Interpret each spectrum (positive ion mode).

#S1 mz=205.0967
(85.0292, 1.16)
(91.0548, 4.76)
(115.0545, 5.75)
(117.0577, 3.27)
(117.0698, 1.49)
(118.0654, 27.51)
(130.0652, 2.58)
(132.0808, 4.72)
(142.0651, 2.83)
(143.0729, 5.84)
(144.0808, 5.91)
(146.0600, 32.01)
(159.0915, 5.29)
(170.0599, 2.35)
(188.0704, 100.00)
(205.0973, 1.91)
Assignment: [M+H]+ of Tryptophan (C11H12N2O2); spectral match. NC(Cc1c[nH]c2ccccc12)C(=O)O. Retention time: 8.0 min.
Peak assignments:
205.0973 C11H13N2O2+ (precursor)
188.0704 C11H10NO2+ loss of NH3
170.0599 C11H8NO+ loss of H2O + NH3
159.0915 C10H11N2+ tryptophan immonium
146.0600 C9H8NO+ loss of C2H5NO
144.0808 C10H10N+ loss of CH3NO2
142.0651 C10H8N+ loss of CH5NO2
132.0808 C9H10N+ (*Cc1c[nH]c2ccccc12)
130.0652 C9H8N+ indolylmethyl (quinolinium)
118.0654 C8H8N+ (*c1c[nH]c2ccccc12)
117.0698 C9H9+ loss of C2H4N2O2
115.0545 C9H7+ loss of C2H6N2O2
91.0548 C7H7+

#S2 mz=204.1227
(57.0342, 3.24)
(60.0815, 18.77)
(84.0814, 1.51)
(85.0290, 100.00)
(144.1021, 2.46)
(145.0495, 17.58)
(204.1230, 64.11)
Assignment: Neutral formula C9H17NO4 ([M+H]+); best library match Acetylcarnitine, SMILES CC(=O)OC(CC(=O)[O-])C[N+](C)(C)C. Retention time: 7.4 min.
Peak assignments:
204.1230 C9H18NO4+ (precursor)
145.0495 C6H9O4+ loss of C3H9N
144.1021 C7H14NO2+ loss of C2H4O2
85.0290 C4H5O2+ acylcarnitine marker
84.0814 C5H10N+
60.0815 C3H10N+ protonated trimethylamine
57.0342 C3H5O+

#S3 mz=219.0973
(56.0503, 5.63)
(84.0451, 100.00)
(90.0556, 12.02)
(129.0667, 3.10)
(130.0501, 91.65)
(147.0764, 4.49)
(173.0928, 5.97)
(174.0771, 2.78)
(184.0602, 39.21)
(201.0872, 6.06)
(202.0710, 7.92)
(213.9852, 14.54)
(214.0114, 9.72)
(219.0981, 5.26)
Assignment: Likely formula C8H14N2O5 ([M+H]+, ion C8H15N2O5+). Likely class: Carboxylic acids and derivatives. Confidence 0.97. Retention time: 7.4 min.
Peak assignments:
219.0981 C8H15N2O5+ (precursor)
202.0710 C8H12NO5+ loss of NH3
201.0872 C8H13N2O4+ loss of H2O
184.0602 C8H10NO4+ loss of H2O + NH3
173.0928 C7H13N2O3+ loss of CH2O2
147.0764 C5H11N2O3+ loss of C3H4O2
130.0501 C5H8NO3+ loss of C3H7NO2
90.0556 C3H8NO2+
84.0451 C4H6NO+
56.0503 C3H6N+
Chance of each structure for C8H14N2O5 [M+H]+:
N-lactoylglutamine, CC(O)C(=O)NC(CCC(N)=O)C(=O)O (49%)
other (51%)

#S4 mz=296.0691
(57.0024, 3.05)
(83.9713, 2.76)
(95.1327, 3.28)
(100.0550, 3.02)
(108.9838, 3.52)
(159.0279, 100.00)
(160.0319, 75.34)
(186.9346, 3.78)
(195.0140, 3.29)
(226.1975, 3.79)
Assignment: No confident match or formula. Retention time: 6.9 min.

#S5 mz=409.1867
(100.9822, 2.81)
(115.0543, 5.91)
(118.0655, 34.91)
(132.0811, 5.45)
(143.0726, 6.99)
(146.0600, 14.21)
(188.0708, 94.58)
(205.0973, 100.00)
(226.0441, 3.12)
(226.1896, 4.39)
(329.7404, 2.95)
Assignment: The ion is C22H25N4O4+. Confidence 1.00. Retention time: 8.1 min.
Peak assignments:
205.0973 C11H13N2O2+
188.0708 C11H10NO2+
146.0600 C9H8NO+
132.0811 C9H10N+
118.0655 C8H8N+
115.0543 C9H7+

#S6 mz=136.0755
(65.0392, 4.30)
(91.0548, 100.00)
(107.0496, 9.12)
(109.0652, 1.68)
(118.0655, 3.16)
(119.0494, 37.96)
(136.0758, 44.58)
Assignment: The ion is C8H10NO+. Confidence 1.00. Retention time: 9.3 min.
Peak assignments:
136.0758 C8H10NO+ (precursor)
119.0494 C8H7O+ loss of NH3
107.0496 C7H7O+ loss of CH3N
91.0548 C7H7+ loss of CH3NO
65.0392 C5H5+ loss of C3H5NO

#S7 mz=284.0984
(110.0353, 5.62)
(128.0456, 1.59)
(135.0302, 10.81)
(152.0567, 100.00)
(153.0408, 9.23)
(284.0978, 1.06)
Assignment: Likely formula C10H13N5O5 ([M+H]+, ion C10H14N5O5+). Likely class: Purine nucleosides. Confidence 1.00. Retention time: 8.8 min.
Peak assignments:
284.0978 C10H14N5O5+ (precursor)
153.0408 C5H5N4O2+
152.0567 C5H6N5O+
135.0302 C5H3N4O+
110.0353 C4H4N3O+
Chance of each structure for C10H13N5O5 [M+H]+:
Guanosine, Nc1nc2c(ncn2C2OC(CO)C(O)C2O)c(=O)[nH]1 (43%)
other (57%)

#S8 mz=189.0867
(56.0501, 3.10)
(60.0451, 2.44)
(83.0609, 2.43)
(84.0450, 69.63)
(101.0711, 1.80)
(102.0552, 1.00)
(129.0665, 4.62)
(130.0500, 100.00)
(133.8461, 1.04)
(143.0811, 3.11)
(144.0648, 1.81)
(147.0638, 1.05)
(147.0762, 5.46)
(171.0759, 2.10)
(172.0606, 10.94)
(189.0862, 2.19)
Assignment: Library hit: Aceglutamide; C7H12N2O4; [M+H]+; CC(=O)NC(CCC(N)=O)C(=O)O. Class: Carboxylic acids and derivatives. Retention time: 7.7 min.
Peak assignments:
189.0862 C7H13N2O4+ (precursor)
172.0606 C7H10NO4+ loss of NH3
171.0759 C7H11N2O3+ loss of H2O
147.0762 C5H11N2O3+ loss of C2H2O
143.0811 C6H11N2O2+ loss of CH2O2
130.0500 C5H8NO3+ loss of C2H5NO
129.0665 C5H9N2O2+ loss of C2H4O2
102.0552 C4H8NO2+ loss of C3H5NO2
101.0711 C4H9N2O+ loss of C3H4O3
84.0450 C4H6NO+
83.0609 C4H7N2+
60.0451 C2H6NO+

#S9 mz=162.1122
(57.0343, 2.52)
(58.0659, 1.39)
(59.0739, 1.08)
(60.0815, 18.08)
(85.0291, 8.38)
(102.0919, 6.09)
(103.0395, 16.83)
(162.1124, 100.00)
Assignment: The ion is C7H16NO3+. Likely class: Organonitrogen compounds. Confidence 1.00. Retention time: 9.6 min.
Peak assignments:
162.1124 C7H16NO3+ (precursor)
103.0395 C4H7O3+ loss of C3H9N
102.0919 C5H12NO+ loss of C2H4O2
85.0291 C4H5O2+ loss of C3H11NO
60.0815 C3H10N+
58.0659 C3H8N+
57.0343 C3H5O+

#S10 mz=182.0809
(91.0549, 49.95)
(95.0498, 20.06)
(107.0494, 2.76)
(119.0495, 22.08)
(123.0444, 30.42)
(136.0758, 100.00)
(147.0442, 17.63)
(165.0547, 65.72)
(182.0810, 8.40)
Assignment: [M+H]+ of Tyrosine (C9H11NO3); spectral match. NC(Cc1ccc(O)cc1)C(=O)O. Retention time: 9.1 min.
Peak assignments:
182.0810 C9H12NO3+ (precursor)
165.0547 C9H9O3+ loss of NH3
147.0442 C9H7O2+ loss of H2O + NH3
136.0758 C8H10NO+ loss of CH2O2
123.0444 C7H7O2+ loss of C2H5NO
119.0495 C8H7O+ loss of CH5NO2
107.0494 C7H7O+ loss of C2H5NO2
95.0498 C6H7O+ loss of C3H5NO2
91.0549 C7H7+ loss of C2H5NO3

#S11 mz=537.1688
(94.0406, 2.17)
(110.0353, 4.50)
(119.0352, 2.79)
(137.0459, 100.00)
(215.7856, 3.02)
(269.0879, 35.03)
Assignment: The ion is C20H25N8O10+. Likely class: Purine nucleosides. Confidence 0.98. Retention time: 7.5 min.
Peak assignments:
137.0459 C5H5N4O+
110.0353 C4H4N3O+
Chance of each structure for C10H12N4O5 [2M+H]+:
Inosine, O=c1nc[nH]c2c1ncn2C1OC(CO)C(O)C1O (30%)
2-(hydroxymethyl)-5-(7H-purin-6-yloxy)oxolane-3,4-diol, OCC1OC(Oc2ncnc3nc[nH]c23)C(O)C1O (4%)
other (66%)

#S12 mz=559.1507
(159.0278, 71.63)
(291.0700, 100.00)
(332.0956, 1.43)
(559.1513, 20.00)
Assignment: The ion is C20H24N8NaO10+. Confidence 0.98. Retention time: 7.5 min.
Peak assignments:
559.1513 C20H24N8NaO10+ (precursor)
159.0278 C5H4N4NaO+

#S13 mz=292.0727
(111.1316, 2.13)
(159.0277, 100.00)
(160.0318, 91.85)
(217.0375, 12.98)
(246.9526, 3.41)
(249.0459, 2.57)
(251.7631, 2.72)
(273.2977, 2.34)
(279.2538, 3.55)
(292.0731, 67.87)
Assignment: No confident match or formula. Retention time: 7.8 min.

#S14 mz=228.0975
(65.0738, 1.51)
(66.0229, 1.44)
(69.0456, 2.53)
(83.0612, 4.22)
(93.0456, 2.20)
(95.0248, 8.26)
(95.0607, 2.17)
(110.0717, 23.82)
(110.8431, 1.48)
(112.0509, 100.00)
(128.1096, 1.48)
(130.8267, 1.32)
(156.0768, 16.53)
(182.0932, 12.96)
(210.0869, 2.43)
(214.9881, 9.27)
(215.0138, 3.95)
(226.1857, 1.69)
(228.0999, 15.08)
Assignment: Likely formula C9H13N3O4 ([M+H]+, ion C9H14N3O4+). Likely class: Pyrimidine nucleosides. Confidence 0.98. Retention time: 7.1 min.
Peak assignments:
228.0999 C9H14N3O4+ (precursor)
182.0932 C8H12N3O2+ loss of CH2O2
156.0768 C6H10N3O2+ loss of C3H4O2
112.0509 C4H6N3O+
110.0717 C5H8N3+
95.0248 C4H3N2O+
83.0612 C4H7N2+
Chance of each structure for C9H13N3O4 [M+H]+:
Deoxycytidine, N=c1ccn(C2CC(O)C(CO)O2)c(O)n1 (38%)
Nc1ccn(C2COC(CO)CO2)c(=O)n1 (4%)
other (58%)

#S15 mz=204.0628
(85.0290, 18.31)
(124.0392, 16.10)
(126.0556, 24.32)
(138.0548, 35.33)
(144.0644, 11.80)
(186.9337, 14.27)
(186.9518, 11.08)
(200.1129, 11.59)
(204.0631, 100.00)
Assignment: The ion is C9H11NNaO3+. This ion alone may not settle the call. Confidence 0.98. Retention time: 9.4 min.
Peak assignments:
204.0631 C9H11NNaO3+ (precursor)
138.0548 C7H8NO2+ loss of C2H3NaO
126.0556 C6H8NO2+ loss of C3H3NaO
124.0392 C6H6NO2+ loss of C3H5NaO
85.0290 C4H5O2+

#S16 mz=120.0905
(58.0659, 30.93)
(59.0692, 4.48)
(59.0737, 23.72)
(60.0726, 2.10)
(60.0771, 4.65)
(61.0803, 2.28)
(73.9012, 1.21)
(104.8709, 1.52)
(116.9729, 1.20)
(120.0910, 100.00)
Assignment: No annotation. Retention time: 7.9 min.

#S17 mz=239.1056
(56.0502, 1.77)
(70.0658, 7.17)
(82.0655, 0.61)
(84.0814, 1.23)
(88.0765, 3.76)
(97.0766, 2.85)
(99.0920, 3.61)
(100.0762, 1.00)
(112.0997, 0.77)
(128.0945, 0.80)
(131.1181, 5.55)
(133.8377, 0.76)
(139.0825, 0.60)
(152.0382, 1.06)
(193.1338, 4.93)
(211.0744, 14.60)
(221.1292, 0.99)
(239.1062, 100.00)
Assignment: C8H18N2O4S, seen as [M+H]+; assigned to 4-(2-Hydroxyethyl)-1-piperazineethanesulfonic acid, O=S(=O)(O)CCN1CCN(CCO)CC1. Confidence 0.91. Retention time: 7.6 min.
Peak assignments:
239.1062 C8H19N2O4S+ (precursor)
211.0744 C6H15N2O4S+ loss of C2H4
152.0382 C4H10NO3S+ loss of C4H9NO
131.1181 C6H15N2O+ (*N1CCN(CCO)CC1)
100.0762 C5H10NO+
99.0920 C5H11N2+
97.0766 C5H9N2+
88.0765 C4H10NO+
84.0814 C5H10N+
82.0655 C5H8N+
70.0658 C4H8N+
56.0502 C3H6N+
Chance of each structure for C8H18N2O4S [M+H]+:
4-(2-Hydroxyethyl)-1-piperazineethanesulfonic acid, O=S(=O)(O)CCN1CCN(CCO)CC1 (91%)
other (9%)

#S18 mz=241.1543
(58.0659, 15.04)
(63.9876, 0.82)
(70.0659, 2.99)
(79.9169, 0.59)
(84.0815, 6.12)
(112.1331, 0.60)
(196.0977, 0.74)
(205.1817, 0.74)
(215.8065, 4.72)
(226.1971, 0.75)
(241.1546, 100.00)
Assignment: The ion is C12H21N2O3+. Likely class: Carboxylic acids and derivatives. Confidence 1.00. Retention time: 9.1 min.
Peak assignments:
241.1546 C12H21N2O3+ (precursor)
196.0977 C10H14NO3+ loss of C2H7N
84.0815 C5H10N+
70.0659 C4H8N+
58.0659 C3H8N+
Chance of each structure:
N,N-dimethyl-prolyl-proline, C[N+]1(C)CCCC1C(=O)N1CCCC1C(=O)O as [M]+ (30%)
CN(C)CCC=CC(=O)N1CCCC1C(=O)O as [M+H]+ (in silico) (3%)
other (67%)

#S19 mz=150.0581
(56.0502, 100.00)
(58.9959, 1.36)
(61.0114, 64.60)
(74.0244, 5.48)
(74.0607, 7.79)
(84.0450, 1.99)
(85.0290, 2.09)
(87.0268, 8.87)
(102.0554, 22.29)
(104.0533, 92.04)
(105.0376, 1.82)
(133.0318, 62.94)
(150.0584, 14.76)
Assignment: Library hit: Methionine; C5H11NO2S; [M+H]+; CSCCC(N)C(=O)O. Belongs to Carboxylic acids and derivatives. Retention time: 8.0 min.
Peak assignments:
150.0584 C5H12NO2S+ (precursor)
133.0318 C5H9O2S+ loss of NH3
105.0376 C4H9OS+ loss of CH3NO
104.0533 C4H10NS+ loss of CH2O2
102.0554 C4H8NO2+ loss of CH4S
87.0268 C4H7S+ loss of CH5NO2
85.0290 C4H5O2+ loss of CH7NS
84.0450 C4H6NO+ loss of CH6OS
74.0607 C3H8NO+ loss of C2H4OS
74.0244 C2H4NO2+ loss of C3H8S
61.0114 C2H5S+ loss of C3H7NO2
56.0502 C3H6N+ loss of C2H6O2S

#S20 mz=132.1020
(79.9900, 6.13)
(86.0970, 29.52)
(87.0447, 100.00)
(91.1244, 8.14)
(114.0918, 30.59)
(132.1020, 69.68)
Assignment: Likely formula C6H13NO2 ([M+H]+, ion C6H14NO2+). Confidence 0.94. Retention time: 8.5 min.
Peak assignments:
132.1020 C6H14NO2+ (precursor)
114.0918 C6H12NO+ loss of H2O
87.0447 C4H7O2+ loss of C2H7N
86.0970 C5H12N+ loss of CH2O2

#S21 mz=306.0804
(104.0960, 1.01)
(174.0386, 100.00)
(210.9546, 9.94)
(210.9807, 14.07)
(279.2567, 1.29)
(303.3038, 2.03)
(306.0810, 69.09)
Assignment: Likely formula C10H13N5O5 ([M+Na]+, ion C10H13N5NaO5+). Likely class: Purine nucleosides. This ion alone may not settle the call. Confidence 0.93. Retention time: 8.8 min.
Peak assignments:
306.0810 C10H13N5NaO5+ (precursor)
174.0386 C5H5N5NaO+

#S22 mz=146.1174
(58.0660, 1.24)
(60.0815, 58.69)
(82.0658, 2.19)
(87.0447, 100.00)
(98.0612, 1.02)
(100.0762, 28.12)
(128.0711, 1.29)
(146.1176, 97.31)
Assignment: The ion is C7H16NO2+. Confidence 1.00. Retention time: 9.7 min.
Peak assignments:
146.1176 C7H16NO2+ (precursor)
100.0762 C5H10NO+ loss of C2H6O
87.0447 C4H7O2+ loss of C3H9N
60.0815 C3H10N+ loss of C4H6O2
Chance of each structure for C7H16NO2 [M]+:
Acetylcholine, CC(=O)OCC[N+](C)(C)C (42%)
Deoxycarnitine, C[N+](C)(C)CCCC(=O)O (13%)
other (45%)

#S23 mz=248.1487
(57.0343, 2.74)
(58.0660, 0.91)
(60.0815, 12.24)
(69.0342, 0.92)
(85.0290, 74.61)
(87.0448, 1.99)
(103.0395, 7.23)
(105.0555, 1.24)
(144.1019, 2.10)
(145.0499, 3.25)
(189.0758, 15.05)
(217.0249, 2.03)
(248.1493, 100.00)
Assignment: C11H21NO5, seen as [M+H]+: CAR 4:0;O. Class: acylcarnitine. Retention time: 7.8 min.
Peak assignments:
248.1493 C11H22NO5+ (precursor)
189.0758 C8H13O5+ loss of C3H9N
144.1019 C7H14NO2+
103.0395 C4H7O3+
85.0290 C4H5O2+
60.0815 C3H10N+

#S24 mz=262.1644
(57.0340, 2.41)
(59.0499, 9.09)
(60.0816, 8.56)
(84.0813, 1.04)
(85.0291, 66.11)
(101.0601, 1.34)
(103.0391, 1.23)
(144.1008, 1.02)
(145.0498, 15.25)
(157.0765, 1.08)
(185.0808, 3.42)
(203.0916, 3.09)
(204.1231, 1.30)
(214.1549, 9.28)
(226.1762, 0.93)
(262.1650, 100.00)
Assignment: Lipid: CAR 5:0;O (C12H23NO5, [M+H]+). Retention time: 7.1 min.
Peak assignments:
262.1650 C12H24NO5+ (precursor)
203.0916 C9H15O5+ loss of C3H9N
185.0808 C9H13O4+ loss of C3H11NO
145.0498 C6H9O4+
85.0291 C4H5O2+
60.0816 C3H10N+
59.0499 C3H7O+

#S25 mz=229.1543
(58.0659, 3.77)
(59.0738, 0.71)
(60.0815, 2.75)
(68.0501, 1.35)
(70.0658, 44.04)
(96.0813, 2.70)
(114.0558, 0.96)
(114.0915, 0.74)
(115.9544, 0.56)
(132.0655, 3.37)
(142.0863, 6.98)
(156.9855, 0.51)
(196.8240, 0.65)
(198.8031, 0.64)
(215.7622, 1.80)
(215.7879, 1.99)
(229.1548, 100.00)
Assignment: The ion is C11H21N2O3+. Likely class: Carboxylic acids and derivatives. Confidence 0.99. Retention time: 9.4 min.
Peak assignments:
229.1548 C11H21N2O3+ (precursor)
142.0863 C7H12NO2+ loss of C4H9NO
132.0655 C5H10NO3+ loss of C6H11N
96.0813 C6H10N+
70.0658 C4H8N+
60.0815 C3H10N+
58.0659 C3H8N+
Chance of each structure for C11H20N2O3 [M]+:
Tmap, CC(C(=O)N1CCCC1C(=O)[O-])[N+](C)(C)C (30%)
other (70%)

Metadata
Source: Mus musculus
MS platform: Thermo Q Exactive HF hybrid Orbitrap
Preparation in this study: Retinas (six pooled per replicate) bead-homogenized, extracted with 80% methanol, dried, reconstituted in water; HILIC (SeQuant ZIC-pHILIC) LC-MS/MS on Q Exactive HF Orbitrap.
Study design: Neonatal mice were made hyperglycemic with streptozotocin to model phase I retinopathy of prematurity, and retinas at postnatal day 10 were compared with vehicle-injected controls. The study asks how hyperglycemia changes retinal amino acid and metabolite profiles.
Extract: 80% methanol
Method: HILIC; SeQuant ZIC-pHILIC (150 x 2.1mm, 5um)
Health: hyperglycemia-associated retinopathy (phase I ROP model)
Material: Retina
Time: postnatal day 10
Treatment: streptozotocin 50 mg/kg/day i.p. P1-P9
Strain: C57BL/6J
Project: Postnatal hyperglycemia alters amino acid profile in retinas
Accession: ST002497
